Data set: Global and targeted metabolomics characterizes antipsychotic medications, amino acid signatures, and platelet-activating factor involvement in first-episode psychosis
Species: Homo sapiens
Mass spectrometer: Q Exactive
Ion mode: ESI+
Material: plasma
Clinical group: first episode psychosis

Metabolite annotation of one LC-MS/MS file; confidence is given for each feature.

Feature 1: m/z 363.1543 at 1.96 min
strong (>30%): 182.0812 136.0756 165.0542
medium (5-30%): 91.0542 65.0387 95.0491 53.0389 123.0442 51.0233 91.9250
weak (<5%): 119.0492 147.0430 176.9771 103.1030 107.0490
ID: Composition C18H23N2O6+; not identified further. Likely class: Carboxylic acids and derivatives. (p = 1.00).
Annotated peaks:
- m/z 182.0812 C9H12NO3+ (loss of C9H11NO3)
- m/z 165.0542 C9H9O3+ (loss of C9H14N2O3)
- m/z 136.0756 C8H10NO+
- m/z 123.0442 C7H7O2+
- m/z 119.0492 C8H7O+
- m/z 95.0491 C6H7O+
- m/z 91.0542 C7H7+
- m/z 65.0387 C5H5+
- m/z 53.0389 C4H5+
- m/z 51.0233 C4H3+

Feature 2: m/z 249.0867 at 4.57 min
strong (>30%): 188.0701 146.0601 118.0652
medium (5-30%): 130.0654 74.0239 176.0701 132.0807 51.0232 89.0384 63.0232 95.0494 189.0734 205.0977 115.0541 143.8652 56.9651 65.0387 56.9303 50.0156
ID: Likely formula C12H12N2O4 ([M+H]+, ion C12H13N2O4+). (p = 0.99).
Ranked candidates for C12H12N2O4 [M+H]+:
- 3-(2-amino-2-carboxyethyl)indole-1-carboxylic acid, NC(Cc1cn(C(=O)O)c2ccccc12)C(=O)O: 30%
- 2-(carboxyamino)-3-(1H-indol-3-yl)propanoic acid, O=C(O)NC(Cc1c[nH]c2ccccc12)C(=O)O: 30%
- something else: 40%
Annotated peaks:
- m/z 205.0977 C11H13N2O2+ (loss of CO2)
- m/z 188.0701 C11H10NO2+ (loss of CH3NO2)
- m/z 176.0701 C10H10NO2+ (loss of C2H3NO2)
- m/z 146.0601 C9H8NO+ (loss of C3H5NO3)
- m/z 132.0807 C9H10N+ (loss of C3H3NO4)
- m/z 130.0654 C9H8N+ (loss of C3H5NO4)
- m/z 118.0652 C8H8N+ (loss of C4H5NO4)
- m/z 115.0541 C9H7+ (loss of C3H6N2O4)
- m/z 95.0494 C6H7O+ (loss of C6H6N2O3)
- m/z 89.0384 C7H5+ (loss of C5H8N2O4)
- m/z 74.0239 C2H4NO2+ (loss of C10H9NO2)
- m/z 65.0387 C5H5+ (loss of C7H8N2O4)
- m/z 63.0232 C5H3+ (loss of C7H10N2O4)
- m/z 51.0232 C4H3+ (loss of C8H10N2O4)

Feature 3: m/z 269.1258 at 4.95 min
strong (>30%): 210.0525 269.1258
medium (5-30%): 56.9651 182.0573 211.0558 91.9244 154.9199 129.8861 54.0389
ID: Composition C14H18N2NaO2+; not identified further. Another ion of the same compound would help confirm this. (p = 0.98).
Annotated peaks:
- m/z 269.1258 C14H18N2NaO2+ precursor
- m/z 210.0525 C11H9NNaO2+ (loss of C3H9N)
- m/z 182.0573 C10H9NNaO+ (loss of C4H9NO)

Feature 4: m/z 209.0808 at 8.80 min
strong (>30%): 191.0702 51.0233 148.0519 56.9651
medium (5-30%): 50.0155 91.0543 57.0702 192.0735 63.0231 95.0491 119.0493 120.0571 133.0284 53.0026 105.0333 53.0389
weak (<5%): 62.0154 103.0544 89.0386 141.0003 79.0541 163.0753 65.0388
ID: Composition C11H13O4+; not identified further. (p = 1.00).
Annotated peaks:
- m/z 191.0702 C11H11O3+ (loss of H2O)
- m/z 148.0519 C9H8O2+•
- m/z 133.0284 C8H5O2+ (loss of C3H8O2)
- m/z 119.0493 C8H7O+ (loss of C3H6O3)
- m/z 105.0333 C7H5O+ (loss of C4H8O3)
- m/z 95.0491 C6H7O+ (loss of C5H6O3)
- m/z 91.0543 C7H7+ (loss of C4H6O4)
- m/z 63.0231 C5H3+ (loss of C6H10O4)
- m/z 57.0702 C4H9+ (loss of C7H4O4)
- m/z 53.0389 C4H5+ (loss of C7H8O4)
- m/z 53.0026 C3HO+ (loss of C8H12O3)
- m/z 51.0233 C4H3+ (loss of C7H10O4)
- m/z 50.0155 C4H2+•

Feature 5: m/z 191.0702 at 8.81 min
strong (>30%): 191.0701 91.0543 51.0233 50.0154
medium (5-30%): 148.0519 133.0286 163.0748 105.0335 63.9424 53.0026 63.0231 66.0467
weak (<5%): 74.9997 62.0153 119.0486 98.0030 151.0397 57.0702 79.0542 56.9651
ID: Composition C11H11O3+; not identified further. (p = 1.00).
Annotated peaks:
- m/z 191.0701 C11H11O3+ precursor
- m/z 163.0748 C10H11O2+ (loss of CO)
- m/z 151.0397 C8H7O3+ (loss of C3H4)
- m/z 148.0519 C9H8O2+•
- m/z 133.0286 C8H5O2+ (loss of C3H6O)
- m/z 119.0486 C8H7O+ (loss of C3H4O2)
- m/z 105.0335 C7H5O+ (loss of C4H6O2)
- m/z 91.0543 C7H7+ (loss of C4H4O3)
- m/z 79.0542 C6H7+ (loss of C5H4O3)
- m/z 63.0231 C5H3+ (loss of C6H8O3)
- m/z 53.0026 C3HO+ (loss of C8H10O2)
- m/z 51.0233 C4H3+ (loss of C7H8O3)
- m/z 50.0154 C4H2+•

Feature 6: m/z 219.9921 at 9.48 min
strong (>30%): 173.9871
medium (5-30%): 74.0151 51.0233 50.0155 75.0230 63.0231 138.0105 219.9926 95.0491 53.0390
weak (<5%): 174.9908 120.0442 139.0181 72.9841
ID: Likely formula C8H7Cl2NO2 ([M+H]+, ion C8H8Cl2NO2+). (p = 1.00).
Ranked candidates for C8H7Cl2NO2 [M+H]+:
- 2-(2,6-dichloroanilino)acetic acid, O=C(O)CNc1c(Cl)cccc1Cl: 21%
- 2-(2,3-dichloroanilino)acetic acid, O=C(O)CNc1cccc(Cl)c1Cl: 10%
- something else: 69%
Annotated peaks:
- m/z 219.9926 C8H8Cl2NO2+ precursor
- m/z 173.9871 C7H6Cl2N+ (loss of CH2O2)
- m/z 138.0105 C7H5ClN+ (loss of CH3ClO2)
- m/z 120.0442 C7H6NO+ (loss of CH2Cl2O)
- m/z 95.0491 C6H7O+ (loss of C2HCl2NO)
- m/z 72.9841 C3H2Cl+ (loss of C5H6ClNO2)
- m/z 63.0231 C5H3+ (loss of C3H5Cl2NO2)
- m/z 53.0390 C4H5+ (loss of C4H3Cl2NO2)
- m/z 51.0233 C4H3+ (loss of C4H5Cl2NO2)
- m/z 50.0155 C4H2+•

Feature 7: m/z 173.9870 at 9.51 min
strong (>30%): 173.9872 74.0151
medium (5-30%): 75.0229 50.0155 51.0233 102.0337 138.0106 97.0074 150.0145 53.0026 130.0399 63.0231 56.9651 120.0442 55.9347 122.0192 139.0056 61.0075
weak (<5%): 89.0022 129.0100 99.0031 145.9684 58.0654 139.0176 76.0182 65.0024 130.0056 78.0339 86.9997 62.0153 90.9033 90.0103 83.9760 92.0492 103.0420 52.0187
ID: Composition C7H6Cl2N+; not identified further. May be an in-source fragment. (p = 0.98).
Annotated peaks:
- m/z 173.9872 C7H6Cl2N+ precursor
- m/z 145.9684 C6H4Cl2+•
- m/z 138.0106 C7H5ClN+ (loss of HCl)
- m/z 78.0339 C5H4N+ (loss of C2H2Cl2)
- m/z 63.0231 C5H3+ (loss of C2H3Cl2N)
- m/z 51.0233 C4H3+ (loss of C3H3Cl2N)
- m/z 50.0155 C4H2+•

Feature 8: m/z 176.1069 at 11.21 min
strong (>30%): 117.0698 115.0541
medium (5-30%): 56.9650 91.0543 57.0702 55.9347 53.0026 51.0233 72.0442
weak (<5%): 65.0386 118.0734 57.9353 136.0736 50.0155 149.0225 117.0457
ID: Composition C11H14NO+; not identified further. (p = 0.99).
Annotated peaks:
- m/z 117.0698 C9H9+ (loss of C2H5NO)
- m/z 115.0541 C9H7+ (loss of C2H7NO)
- m/z 91.0543 C7H7+ (loss of C4H7NO)
- m/z 72.0442 C3H6NO+ (loss of C8H8)
- m/z 65.0386 C5H5+ (loss of C6H9NO)
- m/z 57.0702 C4H9+ (loss of C7H5NO)
- m/z 53.0026 C3HO+ (loss of C8H13N)
- m/z 51.0233 C4H3+ (loss of C7H11NO)

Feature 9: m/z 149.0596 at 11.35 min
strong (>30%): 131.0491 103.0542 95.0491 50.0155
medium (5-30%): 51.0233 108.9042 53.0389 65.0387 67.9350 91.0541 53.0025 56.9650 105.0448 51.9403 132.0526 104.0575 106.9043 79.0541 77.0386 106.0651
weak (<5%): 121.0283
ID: Likely formula C9H8O2 ([M+H]+, ion C9H9O2+). (p = 0.97).
Ranked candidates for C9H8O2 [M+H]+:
- Cinnamic acid, O=C(O)C=Cc1ccccc1: 16%
- something else: 84%
Annotated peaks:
- m/z 131.0491 C9H7O+ (loss of H2O)
- m/z 103.0542 C8H7+ (loss of CH2O2)
- m/z 95.0491 C6H7O+ (loss of C3H2O)
- m/z 91.0541 C7H7+ (loss of C2H2O2)
- m/z 79.0541 C6H7+ (loss of C3H2O2)
- m/z 77.0386 C6H5+ (loss of C3H4O2)
- m/z 65.0387 C5H5+ (loss of C4H4O2)
- m/z 53.0389 C4H5+ (loss of C5H4O2)
- m/z 53.0025 C3HO+ (loss of C6H8O)
- m/z 51.0233 C4H3+ (loss of C5H6O2)
- m/z 50.0155 C4H2+•

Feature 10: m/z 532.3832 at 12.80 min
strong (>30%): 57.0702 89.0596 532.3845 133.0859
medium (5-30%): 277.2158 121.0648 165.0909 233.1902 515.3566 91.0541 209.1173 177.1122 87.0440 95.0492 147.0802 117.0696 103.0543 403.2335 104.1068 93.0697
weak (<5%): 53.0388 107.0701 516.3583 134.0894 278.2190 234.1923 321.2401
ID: Composition C28H54NO8+; not identified further. Likely class: Benzene and substituted derivatives. (p = 1.00).
Annotated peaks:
- m/z 532.3845 C28H54NO8+ precursor
- m/z 515.3566 C28H51O8+ (loss of NH3)
- m/z 403.2335 C20H35O8+ (loss of C8H19N)
- m/z 277.2158 C18H29O2+
- m/z 233.1902 C16H25O+
- m/z 209.1173 C12H17O3+
- m/z 165.0909 C10H13O2+
- m/z 147.0802 C10H11O+
- m/z 121.0648 C8H9O+
- m/z 117.0696 C9H9+
- m/z 107.0701 C4H11O3+
- m/z 103.0543 C8H7+
- m/z 95.0492 C6H7O+
- m/z 93.0697 C7H9+
- m/z 91.0541 C7H7+
- m/z 87.0440 C4H7O2+
- m/z 57.0702 C4H9+
- m/z 53.0388 C4H5+
